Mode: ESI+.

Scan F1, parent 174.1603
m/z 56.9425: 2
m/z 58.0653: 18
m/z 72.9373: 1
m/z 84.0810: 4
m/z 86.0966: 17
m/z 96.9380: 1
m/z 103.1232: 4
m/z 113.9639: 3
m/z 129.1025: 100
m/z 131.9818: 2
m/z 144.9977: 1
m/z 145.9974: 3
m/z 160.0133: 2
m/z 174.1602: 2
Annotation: Ion formula C8H20N3O+; adduct and structure open. Confidence 0.98. tR 31.2 min.
Annotated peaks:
  58.0653 C3H8N+
  86.0966 C5H12N+ loss of C3H8N2O
  103.1232 C5H15N2+ loss of C3H5NO
  129.1025 C6H13N2O+ loss of C2H7N
  174.1602 C8H20N3O+ (precursor)
Chance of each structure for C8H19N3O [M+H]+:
  1-[3-(dimethylamino)propyl]-3-ethylurea, CCNC(=O)NCCCN(C)C 0.30
  3-[3-(dimethylamino)propyl]-1,1-dimethylurea, CN(C)CCCNC(=O)N(C)C 0.03
  not listed 0.67

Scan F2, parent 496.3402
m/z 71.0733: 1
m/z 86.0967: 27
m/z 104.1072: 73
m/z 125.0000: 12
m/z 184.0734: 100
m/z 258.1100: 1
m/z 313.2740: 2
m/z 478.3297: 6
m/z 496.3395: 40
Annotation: lysophosphatidylcholine; LPC 16:0; C24H50NO7P; [M+H]+. tR 31.3 min.
Annotated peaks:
  86.0967 C5H12N+
  104.1072 C5H14NO+
  125.0000 C2H6O4P+
  184.0734 C5H15NO4P+
  478.3297 C24H49NO6P+ loss of H2O
  496.3395 C24H51NO7P+ (precursor)

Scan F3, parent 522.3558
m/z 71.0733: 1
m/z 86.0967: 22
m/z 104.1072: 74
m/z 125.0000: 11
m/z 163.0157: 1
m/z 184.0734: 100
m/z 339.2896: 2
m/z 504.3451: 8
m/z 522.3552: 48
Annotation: LPC 18:1, C26H52NO7P, [M+H]+; lysophosphatidylcholine by its class-specific fragments. tR 31.3 min.
Annotated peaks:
  86.0967 C5H12N+
  104.1072 C5H14NO+
  125.0000 C2H6O4P+
  184.0734 C5H15NO4P+
  504.3451 C26H51NO6P+ loss of H2O
  522.3552 C26H53NO7P+ (precursor)

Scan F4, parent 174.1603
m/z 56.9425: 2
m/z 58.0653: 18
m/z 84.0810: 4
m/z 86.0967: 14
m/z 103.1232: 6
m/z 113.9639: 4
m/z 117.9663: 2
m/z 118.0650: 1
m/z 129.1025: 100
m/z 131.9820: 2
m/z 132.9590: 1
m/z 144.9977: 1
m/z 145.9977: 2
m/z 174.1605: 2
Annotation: Ion formula C8H20N3O+; adduct and structure open. Confidence 0.98. tR 31.3 min.
Annotated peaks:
  58.0653 C3H8N+
  84.0810 C5H10N+ loss of C3H10N2O
  86.0967 C5H12N+ loss of C3H8N2O
  103.1232 C5H15N2+ loss of C3H5NO
  129.1025 C6H13N2O+ loss of C2H7N
  174.1605 C8H20N3O+ (precursor)
Chance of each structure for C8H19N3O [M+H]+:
  1-[3-(dimethylamino)propyl]-3-ethylurea, CCNC(=O)NCCCN(C)C 0.30
  3-[3-(dimethylamino)propyl]-1,1-dimethylurea, CN(C)CCCNC(=O)N(C)C 0.03
  not listed 0.67

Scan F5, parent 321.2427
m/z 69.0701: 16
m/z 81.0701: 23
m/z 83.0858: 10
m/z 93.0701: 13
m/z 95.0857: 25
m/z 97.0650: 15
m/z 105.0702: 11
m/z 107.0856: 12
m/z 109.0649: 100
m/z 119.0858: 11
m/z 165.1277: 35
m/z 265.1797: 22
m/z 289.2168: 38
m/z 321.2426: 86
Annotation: C20H33O3+; most likely C20H32O3 as [M+H]+. No structure assigned. Confidence 0.83. tR 31.3 min.
Annotated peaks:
  69.0701 C5H9+
  81.0701 C6H9+
  83.0858 C6H11+
  93.0701 C7H9+
  95.0857 C7H11+
  97.0650 C6H9O+
  105.0702 C8H9+
  107.0856 C8H11+
  109.0649 C7H9O+
  119.0858 C9H11+
  165.1277 C11H17O+
  265.1797 C16H25O3+ loss of C4H8
  289.2168 C19H29O2+ loss of CH4O
  321.2426 C20H33O3+ (precursor)

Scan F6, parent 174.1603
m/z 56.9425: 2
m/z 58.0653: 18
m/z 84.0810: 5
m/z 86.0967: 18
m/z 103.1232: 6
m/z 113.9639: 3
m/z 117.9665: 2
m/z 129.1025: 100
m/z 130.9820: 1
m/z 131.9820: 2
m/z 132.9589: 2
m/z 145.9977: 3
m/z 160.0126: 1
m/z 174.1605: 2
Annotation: Ion formula C8H20N3O+; adduct and structure open. Confidence 0.98. tR 31.3 min.
Annotated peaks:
  58.0653 C3H8N+
  84.0810 C5H10N+ loss of C3H10N2O
  86.0967 C5H12N+ loss of C3H8N2O
  103.1232 C5H15N2+ loss of C3H5NO
  129.1025 C6H13N2O+ loss of C2H7N
  174.1605 C8H20N3O+ (precursor)
Chance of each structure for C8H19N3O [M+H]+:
  1-[3-(dimethylamino)propyl]-3-ethylurea, CCNC(=O)NCCCN(C)C 0.30
  3-[3-(dimethylamino)propyl]-1,1-dimethylurea, CN(C)CCCNC(=O)N(C)C 0.03
  not listed 0.67

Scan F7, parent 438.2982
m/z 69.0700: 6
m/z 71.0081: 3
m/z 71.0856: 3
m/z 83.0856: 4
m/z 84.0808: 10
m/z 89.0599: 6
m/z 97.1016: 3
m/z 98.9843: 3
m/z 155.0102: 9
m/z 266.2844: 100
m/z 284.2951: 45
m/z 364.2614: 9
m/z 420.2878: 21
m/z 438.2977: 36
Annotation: [M+H]+ of LPE O-16:1, C21H44NO6P; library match, given at the level the spectrum supports. tR 31.4 min.
Annotated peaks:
  83.0856 C6H11+
  84.0808 C5H10N+
  97.1016 C7H13+
  98.9843 H4O4P+
  155.0102 C3H8O5P+
  266.2844 C18H36N+
  284.2951 C18H38NO+
  364.2614 C18H39NO4P+ loss of C3H6O2
  420.2878 C21H43NO5P+ loss of H2O
  438.2977 C21H45NO6P+ (precursor)

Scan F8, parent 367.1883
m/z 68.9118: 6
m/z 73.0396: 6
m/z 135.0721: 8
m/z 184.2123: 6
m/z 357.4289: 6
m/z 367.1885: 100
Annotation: Unassigned. tR 31.4 min.

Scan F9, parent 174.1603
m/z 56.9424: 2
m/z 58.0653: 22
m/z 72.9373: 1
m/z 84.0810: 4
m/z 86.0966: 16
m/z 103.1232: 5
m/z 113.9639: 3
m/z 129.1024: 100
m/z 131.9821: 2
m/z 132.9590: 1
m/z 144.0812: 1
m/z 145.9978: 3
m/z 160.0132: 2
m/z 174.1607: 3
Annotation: Ion formula C8H20N3O+; adduct and structure open. Confidence 0.98. tR 31.4 min.
Annotated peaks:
  58.0653 C3H8N+
  86.0966 C5H12N+ loss of C3H8N2O
  103.1232 C5H15N2+ loss of C3H5NO
  129.1024 C6H13N2O+ loss of C2H7N
  174.1607 C8H20N3O+ (precursor)
Chance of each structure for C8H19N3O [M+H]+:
  1-[3-(dimethylamino)propyl]-3-ethylurea, CCNC(=O)NCCCN(C)C 0.30
  3-[3-(dimethylamino)propyl]-1,1-dimethylurea, CN(C)CCCNC(=O)N(C)C 0.03
  not listed 0.67

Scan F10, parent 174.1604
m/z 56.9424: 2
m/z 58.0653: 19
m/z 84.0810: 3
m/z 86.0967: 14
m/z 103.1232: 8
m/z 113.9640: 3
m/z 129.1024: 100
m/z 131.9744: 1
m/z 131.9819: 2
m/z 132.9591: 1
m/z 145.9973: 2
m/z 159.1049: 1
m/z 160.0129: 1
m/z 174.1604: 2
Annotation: Ion formula C8H20N3O+; adduct and structure open. Confidence 0.98. tR 31.5 min.
Annotated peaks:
  58.0653 C3H8N+
  86.0967 C5H12N+ loss of C3H8N2O
  103.1232 C5H15N2+ loss of C3H5NO
  129.1024 C6H13N2O+ loss of C2H7N
  174.1604 C8H20N3O+ (precursor)
Chance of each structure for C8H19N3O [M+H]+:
  1-[3-(dimethylamino)propyl]-3-ethylurea, CCNC(=O)NCCCN(C)C 0.30
  3-[3-(dimethylamino)propyl]-1,1-dimethylurea, CN(C)CCCNC(=O)N(C)C 0.03
  not listed 0.67

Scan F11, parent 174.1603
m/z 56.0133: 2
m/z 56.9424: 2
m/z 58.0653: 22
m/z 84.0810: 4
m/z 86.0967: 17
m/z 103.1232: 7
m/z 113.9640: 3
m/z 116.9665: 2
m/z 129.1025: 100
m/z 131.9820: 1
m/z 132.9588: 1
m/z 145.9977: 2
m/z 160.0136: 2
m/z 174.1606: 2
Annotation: Ion formula C8H20N3O+; adduct and structure open. Confidence 0.98. tR 31.5 min.
Annotated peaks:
  58.0653 C3H8N+
  86.0967 C5H12N+ loss of C3H8N2O
  103.1232 C5H15N2+ loss of C3H5NO
  129.1025 C6H13N2O+ loss of C2H7N
  174.1606 C8H20N3O+ (precursor)
Chance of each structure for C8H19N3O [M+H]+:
  1-[3-(dimethylamino)propyl]-3-ethylurea, CCNC(=O)NCCCN(C)C 0.30
  3-[3-(dimethylamino)propyl]-1,1-dimethylurea, CN(C)CCCNC(=O)N(C)C 0.03
  not listed 0.67

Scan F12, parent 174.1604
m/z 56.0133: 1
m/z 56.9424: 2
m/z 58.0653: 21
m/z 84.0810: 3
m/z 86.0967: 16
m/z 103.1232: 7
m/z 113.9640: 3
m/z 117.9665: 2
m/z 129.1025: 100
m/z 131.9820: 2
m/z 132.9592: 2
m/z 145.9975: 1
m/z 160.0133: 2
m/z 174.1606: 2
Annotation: Ion formula C8H20N3O+; adduct and structure open. Confidence 0.98. tR 31.6 min.
Annotated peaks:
  58.0653 C3H8N+
  86.0967 C5H12N+ loss of C3H8N2O
  103.1232 C5H15N2+ loss of C3H5NO
  129.1025 C6H13N2O+ loss of C2H7N
  174.1606 C8H20N3O+ (precursor)
Chance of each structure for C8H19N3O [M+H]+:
  1-[3-(dimethylamino)propyl]-3-ethylurea, CCNC(=O)NCCCN(C)C 0.30
  3-[3-(dimethylamino)propyl]-1,1-dimethylurea, CN(C)CCCNC(=O)N(C)C 0.03
  not listed 0.67

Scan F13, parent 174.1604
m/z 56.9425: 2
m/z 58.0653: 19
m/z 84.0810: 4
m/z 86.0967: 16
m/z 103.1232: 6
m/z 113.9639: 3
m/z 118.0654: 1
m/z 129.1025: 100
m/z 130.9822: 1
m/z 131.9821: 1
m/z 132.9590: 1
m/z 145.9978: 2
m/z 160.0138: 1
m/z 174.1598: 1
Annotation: Ion formula C8H20N3O+; adduct and structure open. Confidence 0.98. tR 31.6 min.
Annotated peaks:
  58.0653 C3H8N+
  84.0810 C5H10N+ loss of C3H10N2O
  86.0967 C5H12N+ loss of C3H8N2O
  103.1232 C5H15N2+ loss of C3H5NO
  129.1025 C6H13N2O+ loss of C2H7N
  174.1598 C8H20N3O+ (precursor)
Chance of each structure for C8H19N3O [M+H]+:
  1-[3-(dimethylamino)propyl]-3-ethylurea, CCNC(=O)NCCCN(C)C 0.30
  3-[3-(dimethylamino)propyl]-1,1-dimethylurea, CN(C)CCCNC(=O)N(C)C 0.03
  not listed 0.67

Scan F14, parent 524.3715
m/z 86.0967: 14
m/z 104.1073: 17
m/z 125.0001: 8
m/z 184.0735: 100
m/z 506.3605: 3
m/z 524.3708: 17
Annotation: [M+H]+ of LPC 18:0, C26H54NO7P (rule-based lipid annotation). tR 31.6 min.
Annotated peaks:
  86.0967 C5H12N+
  104.1073 C5H14NO+
  125.0001 C2H6O4P+
  184.0735 C5H15NO4P+
  524.3708 C26H55NO7P+ (precursor)

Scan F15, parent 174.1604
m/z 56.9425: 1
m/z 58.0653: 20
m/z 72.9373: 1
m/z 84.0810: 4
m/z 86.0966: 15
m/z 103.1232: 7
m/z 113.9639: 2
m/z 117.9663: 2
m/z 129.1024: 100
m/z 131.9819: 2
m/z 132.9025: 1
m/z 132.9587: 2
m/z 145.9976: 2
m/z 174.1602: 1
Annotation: Ion formula C8H20N3O+; adduct and structure open. Confidence 0.98. tR 31.7 min.
Annotated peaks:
  58.0653 C3H8N+
  84.0810 C5H10N+ loss of C3H10N2O
  86.0966 C5H12N+ loss of C3H8N2O
  103.1232 C5H15N2+ loss of C3H5NO
  129.1024 C6H13N2O+ loss of C2H7N
  174.1602 C8H20N3O+ (precursor)
Chance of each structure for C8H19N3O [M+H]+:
  1-[3-(dimethylamino)propyl]-3-ethylurea, CCNC(=O)NCCCN(C)C 0.30
  3-[3-(dimethylamino)propyl]-1,1-dimethylurea, CN(C)CCCNC(=O)N(C)C 0.03
  not listed 0.67

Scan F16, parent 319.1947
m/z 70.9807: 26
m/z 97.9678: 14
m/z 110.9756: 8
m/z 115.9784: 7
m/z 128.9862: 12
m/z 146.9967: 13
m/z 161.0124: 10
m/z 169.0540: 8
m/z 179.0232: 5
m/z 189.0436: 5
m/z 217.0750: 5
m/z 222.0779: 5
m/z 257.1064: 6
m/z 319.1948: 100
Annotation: Unassigned. tR 31.7 min.

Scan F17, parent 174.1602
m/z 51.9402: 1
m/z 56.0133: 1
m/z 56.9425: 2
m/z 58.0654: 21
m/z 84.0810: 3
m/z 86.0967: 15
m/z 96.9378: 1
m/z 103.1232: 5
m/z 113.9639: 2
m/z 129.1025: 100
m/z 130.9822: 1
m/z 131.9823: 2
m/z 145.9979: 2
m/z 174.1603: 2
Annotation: Ion formula C8H20N3O+; adduct and structure open. Confidence 0.98. tR 31.7 min.
Annotated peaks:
  58.0654 C3H8N+
  86.0967 C5H12N+ loss of C3H8N2O
  103.1232 C5H15N2+ loss of C3H5NO
  129.1025 C6H13N2O+ loss of C2H7N
  174.1603 C8H20N3O+ (precursor)
Chance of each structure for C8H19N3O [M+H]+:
  1-[3-(dimethylamino)propyl]-3-ethylurea, CCNC(=O)NCCCN(C)C 0.30
  3-[3-(dimethylamino)propyl]-1,1-dimethylurea, CN(C)CCCNC(=O)N(C)C 0.03
  not listed 0.67

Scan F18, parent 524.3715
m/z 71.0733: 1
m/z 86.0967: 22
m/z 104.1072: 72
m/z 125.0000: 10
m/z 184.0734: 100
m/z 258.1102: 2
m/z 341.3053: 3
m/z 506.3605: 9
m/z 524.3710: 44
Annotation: [M+H]+ of LPC 18:0, C26H54NO7P (rule-based lipid annotation). tR 31.8 min.
Annotated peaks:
  86.0967 C5H12N+
  104.1072 C5H14NO+
  125.0000 C2H6O4P+
  184.0734 C5H15NO4P+
  506.3605 C26H53NO6P+ loss of H2O
  524.3710 C26H55NO7P+ (precursor)

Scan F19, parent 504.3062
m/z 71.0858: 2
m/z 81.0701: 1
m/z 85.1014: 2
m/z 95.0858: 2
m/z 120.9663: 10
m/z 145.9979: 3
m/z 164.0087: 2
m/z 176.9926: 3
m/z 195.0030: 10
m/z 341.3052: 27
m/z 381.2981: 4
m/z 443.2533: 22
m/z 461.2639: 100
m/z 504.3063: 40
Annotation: C23H48NO7P, seen as [M+Na]+: LPE 18:0. Branching and the place of the chain on the backbone are not determined. tR 31.8 min.
Annotated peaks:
  145.9979 C2H6NNaO3P+
  164.0087 C2H8NNaO4P+
  176.9926 C3H7NaO5P+
  195.0030 C3H9NaO6P+
  341.3052 C21H41O3+
  381.2981 C21H42NaO4+
  443.2533 C21H41NaO6P+ loss of C2H7NO
  461.2639 C21H43NaO7P+ loss of C2H5N
  504.3063 C23H48NNaO7P+ (precursor)

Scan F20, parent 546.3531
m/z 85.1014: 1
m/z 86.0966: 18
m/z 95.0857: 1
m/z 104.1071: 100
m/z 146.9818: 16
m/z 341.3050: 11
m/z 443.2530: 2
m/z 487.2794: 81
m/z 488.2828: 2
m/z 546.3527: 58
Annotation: Lipid LPC 18:0 (C26H54NO7P, [M+Na]+), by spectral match. tR 31.8 min.
Annotated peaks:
  85.1014 C6H13+
  86.0966 C5H12N+
  95.0857 C7H11+
  104.1071 C5H14NO+
  146.9818 C2H5NaO4P+
  341.3050 C21H41O3+
  443.2530 C21H41NaO6P+
  487.2794 C23H45NaO7P+ loss of C3H9N
  546.3527 C26H54NNaO7P+ (precursor)

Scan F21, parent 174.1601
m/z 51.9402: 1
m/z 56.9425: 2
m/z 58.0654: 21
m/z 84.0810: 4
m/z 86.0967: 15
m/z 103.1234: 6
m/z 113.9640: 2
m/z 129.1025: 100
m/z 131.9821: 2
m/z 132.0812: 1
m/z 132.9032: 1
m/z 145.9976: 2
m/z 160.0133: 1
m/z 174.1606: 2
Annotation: Ion formula C8H20N3O+; adduct and structure open. Confidence 0.98. tR 31.8 min.
Annotated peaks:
  58.0654 C3H8N+
  86.0967 C5H12N+ loss of C3H8N2O
  103.1234 C5H15N2+ loss of C3H5NO
  129.1025 C6H13N2O+ loss of C2H7N
  174.1606 C8H20N3O+ (precursor)
Chance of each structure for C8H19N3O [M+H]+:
  1-[3-(dimethylamino)propyl]-3-ethylurea, CCNC(=O)NCCCN(C)C 0.30
  3-[3-(dimethylamino)propyl]-1,1-dimethylurea, CN(C)CCCNC(=O)N(C)C 0.03
  not listed 0.67

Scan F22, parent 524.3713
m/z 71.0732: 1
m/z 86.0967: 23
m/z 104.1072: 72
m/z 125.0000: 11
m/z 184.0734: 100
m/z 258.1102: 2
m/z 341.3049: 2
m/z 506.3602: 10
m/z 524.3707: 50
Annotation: [M+H]+ of LPC 18:0, C26H54NO7P (rule-based lipid annotation). tR 31.8 min.
Annotated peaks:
  86.0967 C5H12N+
  104.1072 C5H14NO+
  125.0000 C2H6O4P+
  184.0734 C5H15NO4P+
  506.3602 C26H53NO6P+ loss of H2O
  524.3707 C26H55NO7P+ (precursor)

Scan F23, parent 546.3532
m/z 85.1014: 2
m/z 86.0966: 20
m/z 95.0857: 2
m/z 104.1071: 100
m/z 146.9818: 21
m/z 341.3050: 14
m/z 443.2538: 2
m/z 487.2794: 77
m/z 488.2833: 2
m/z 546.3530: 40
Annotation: Lipid LPC 18:0 (C26H54NO7P, [M+Na]+), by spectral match. tR 31.8 min.
Annotated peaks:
  85.1014 C6H13+
  86.0966 C5H12N+
  95.0857 C7H11+
  104.1071 C5H14NO+
  146.9818 C2H5NaO4P+
  341.3050 C21H41O3+
  443.2538 C21H41NaO6P+
  487.2794 C23H45NaO7P+ loss of C3H9N
  546.3530 C26H54NNaO7P+ (precursor)

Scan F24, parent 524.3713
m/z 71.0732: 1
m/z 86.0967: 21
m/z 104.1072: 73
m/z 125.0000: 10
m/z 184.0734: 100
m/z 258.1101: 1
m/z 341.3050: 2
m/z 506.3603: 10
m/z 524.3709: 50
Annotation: [M+H]+ of LPC 18:0, C26H54NO7P (rule-based lipid annotation). tR 31.9 min.
Annotated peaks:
  86.0967 C5H12N+
  104.1072 C5H14NO+
  125.0000 C2H6O4P+
  184.0734 C5H15NO4P+
  506.3603 C26H53NO6P+ loss of H2O
  524.3709 C26H55NO7P+ (precursor)

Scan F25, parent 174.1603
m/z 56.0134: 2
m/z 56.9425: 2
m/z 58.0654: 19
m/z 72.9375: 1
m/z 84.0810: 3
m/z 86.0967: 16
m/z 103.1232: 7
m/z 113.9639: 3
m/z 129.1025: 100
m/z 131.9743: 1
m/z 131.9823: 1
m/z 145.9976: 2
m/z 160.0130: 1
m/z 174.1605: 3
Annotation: Ion formula C8H20N3O+; adduct and structure open. Confidence 0.98. tR 31.9 min.
Annotated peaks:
  58.0654 C3H8N+
  86.0967 C5H12N+ loss of C3H8N2O
  103.1232 C5H15N2+ loss of C3H5NO
  129.1025 C6H13N2O+ loss of C2H7N
  174.1605 C8H20N3O+ (precursor)
Chance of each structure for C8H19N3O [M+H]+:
  1-[3-(dimethylamino)propyl]-3-ethylurea, CCNC(=O)NCCCN(C)C 0.30
  3-[3-(dimethylamino)propyl]-1,1-dimethylurea, CN(C)CCCNC(=O)N(C)C 0.03
  not listed 0.67

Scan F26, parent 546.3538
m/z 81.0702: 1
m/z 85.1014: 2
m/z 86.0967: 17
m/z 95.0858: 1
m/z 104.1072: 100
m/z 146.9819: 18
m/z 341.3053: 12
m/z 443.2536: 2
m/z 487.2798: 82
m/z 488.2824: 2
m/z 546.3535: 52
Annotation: [M+Na]+ of LPC 18:0, C26H54NO7P; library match, given at the level the spectrum supports. tR 31.9 min.
Annotated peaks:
  81.0702 C6H9+
  85.1014 C6H13+
  86.0967 C5H12N+
  95.0858 C7H11+
  104.1072 C5H14NO+
  146.9819 C2H5NaO4P+
  341.3053 C21H41O3+
  443.2536 C21H41NaO6P+
  487.2798 C23H45NaO7P+ loss of C3H9N
  546.3535 C26H54NNaO7P+ (precursor)

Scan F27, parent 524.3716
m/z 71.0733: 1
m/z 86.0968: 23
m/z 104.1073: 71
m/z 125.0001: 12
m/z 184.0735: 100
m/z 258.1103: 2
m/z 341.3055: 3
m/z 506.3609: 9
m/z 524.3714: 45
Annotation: [M+H]+ of LPC 18:0, C26H54NO7P (rule-based lipid annotation). The spectrum gives chain length, not branching or attachment site. tR 31.9 min.
Annotated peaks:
  86.0968 C5H12N+
  104.1073 C5H14NO+
  125.0001 C2H6O4P+
  184.0735 C5H15NO4P+
  506.3609 C26H53NO6P+ loss of H2O
  524.3714 C26H55NO7P+ (precursor)

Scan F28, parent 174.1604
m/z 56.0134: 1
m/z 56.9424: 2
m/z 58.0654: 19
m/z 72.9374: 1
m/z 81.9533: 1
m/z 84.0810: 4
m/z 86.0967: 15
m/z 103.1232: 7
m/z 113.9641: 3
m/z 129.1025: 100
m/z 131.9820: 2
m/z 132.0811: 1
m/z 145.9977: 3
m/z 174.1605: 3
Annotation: Ion formula C8H20N3O+; adduct and structure open. Confidence 0.98. tR 31.9 min.
Annotated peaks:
  58.0654 C3H8N+
  84.0810 C5H10N+ loss of C3H10N2O
  86.0967 C5H12N+ loss of C3H8N2O
  103.1232 C5H15N2+ loss of C3H5NO
  129.1025 C6H13N2O+ loss of C2H7N
  174.1605 C8H20N3O+ (precursor)
Chance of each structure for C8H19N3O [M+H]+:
  1-[3-(dimethylamino)propyl]-3-ethylurea, CCNC(=O)NCCCN(C)C 0.30
  3-[3-(dimethylamino)propyl]-1,1-dimethylurea, CN(C)CCCNC(=O)N(C)C 0.03
  not listed 0.67

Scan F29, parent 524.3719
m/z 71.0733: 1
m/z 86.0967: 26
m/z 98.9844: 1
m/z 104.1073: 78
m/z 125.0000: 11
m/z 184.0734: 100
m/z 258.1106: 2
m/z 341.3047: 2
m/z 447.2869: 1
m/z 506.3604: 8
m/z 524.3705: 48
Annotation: Fragments are those of a lysophosphatidylcholine. Mass fits LPC 18:0, C26H54NO7P, as [M+H]+. tR 31.9 min.
Annotated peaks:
  86.0967 C5H12N+
  104.1073 C5H14NO+
  125.0000 C2H6O4P+
  184.0734 C5H15NO4P+
  506.3604 C26H53NO6P+ loss of H2O
  524.3705 C26H55NO7P+ (precursor)

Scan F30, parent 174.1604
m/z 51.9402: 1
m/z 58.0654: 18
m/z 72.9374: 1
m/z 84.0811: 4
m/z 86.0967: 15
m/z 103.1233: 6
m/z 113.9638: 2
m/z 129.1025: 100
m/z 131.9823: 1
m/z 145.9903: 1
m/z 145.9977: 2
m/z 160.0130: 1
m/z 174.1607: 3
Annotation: Ion formula C8H20N3O+; adduct and structure open. Confidence 0.98. tR 32.0 min.
Annotated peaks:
  58.0654 C3H8N+
  86.0967 C5H12N+ loss of C3H8N2O
  103.1233 C5H15N2+ loss of C3H5NO
  129.1025 C6H13N2O+ loss of C2H7N
  174.1607 C8H20N3O+ (precursor)
Chance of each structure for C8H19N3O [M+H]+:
  1-[3-(dimethylamino)propyl]-3-ethylurea, CCNC(=O)NCCCN(C)C 0.30
  3-[3-(dimethylamino)propyl]-1,1-dimethylurea, CN(C)CCCNC(=O)N(C)C 0.03
  not listed 0.67

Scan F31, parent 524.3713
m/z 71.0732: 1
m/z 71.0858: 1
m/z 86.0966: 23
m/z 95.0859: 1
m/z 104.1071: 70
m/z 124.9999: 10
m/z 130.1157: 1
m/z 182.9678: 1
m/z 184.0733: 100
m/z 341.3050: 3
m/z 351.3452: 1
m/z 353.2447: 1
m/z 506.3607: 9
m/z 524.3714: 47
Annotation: LPC 18:0, C26H54NO7P, [M+H]+; lysophosphatidylcholine by its class-specific fragments. tR 32.0 min.
Annotated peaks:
  86.0966 C5H12N+
  104.1071 C5H14NO+
  124.9999 C2H6O4P+
  184.0733 C5H15NO4P+
  506.3607 C26H53NO6P+ loss of H2O
  524.3714 C26H55NO7P+ (precursor)

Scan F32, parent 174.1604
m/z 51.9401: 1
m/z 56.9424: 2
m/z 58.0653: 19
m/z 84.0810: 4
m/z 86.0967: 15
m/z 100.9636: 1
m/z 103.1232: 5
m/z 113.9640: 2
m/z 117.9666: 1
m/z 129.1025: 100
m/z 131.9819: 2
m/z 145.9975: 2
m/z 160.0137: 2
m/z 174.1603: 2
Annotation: Ion formula C8H20N3O+; adduct and structure open. Confidence 0.98. tR 32.0 min.
Annotated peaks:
  58.0653 C3H8N+
  84.0810 C5H10N+ loss of C3H10N2O
  86.0967 C5H12N+ loss of C3H8N2O
  103.1232 C5H15N2+ loss of C3H5NO
  129.1025 C6H13N2O+ loss of C2H7N
  174.1603 C8H20N3O+ (precursor)
Chance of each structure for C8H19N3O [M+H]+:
  1-[3-(dimethylamino)propyl]-3-ethylurea, CCNC(=O)NCCCN(C)C 0.30
  3-[3-(dimethylamino)propyl]-1,1-dimethylurea, CN(C)CCCNC(=O)N(C)C 0.03
  not listed 0.67

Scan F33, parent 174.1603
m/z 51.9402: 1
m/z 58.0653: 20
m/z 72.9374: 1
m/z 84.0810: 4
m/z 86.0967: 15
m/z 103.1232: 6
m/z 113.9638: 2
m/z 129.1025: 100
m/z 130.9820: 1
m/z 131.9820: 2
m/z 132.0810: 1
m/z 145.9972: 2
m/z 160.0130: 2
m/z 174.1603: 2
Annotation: Ion formula C8H20N3O+; adduct and structure open. Confidence 0.98. tR 32.1 min.
Annotated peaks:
  58.0653 C3H8N+
  86.0967 C5H12N+ loss of C3H8N2O
  103.1232 C5H15N2+ loss of C3H5NO
  129.1025 C6H13N2O+ loss of C2H7N
  174.1603 C8H20N3O+ (precursor)
Chance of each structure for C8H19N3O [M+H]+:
  1-[3-(dimethylamino)propyl]-3-ethylurea, CCNC(=O)NCCCN(C)C 0.30
  3-[3-(dimethylamino)propyl]-1,1-dimethylurea, CN(C)CCCNC(=O)N(C)C 0.03
  not listed 0.67

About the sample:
Acquired on: Orbitrap ID-X
Study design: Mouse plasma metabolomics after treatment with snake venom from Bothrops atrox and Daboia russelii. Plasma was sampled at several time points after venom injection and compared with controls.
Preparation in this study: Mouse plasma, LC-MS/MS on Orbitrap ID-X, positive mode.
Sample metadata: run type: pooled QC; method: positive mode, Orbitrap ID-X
Project: Snake Metabolomics bothrops Daboia
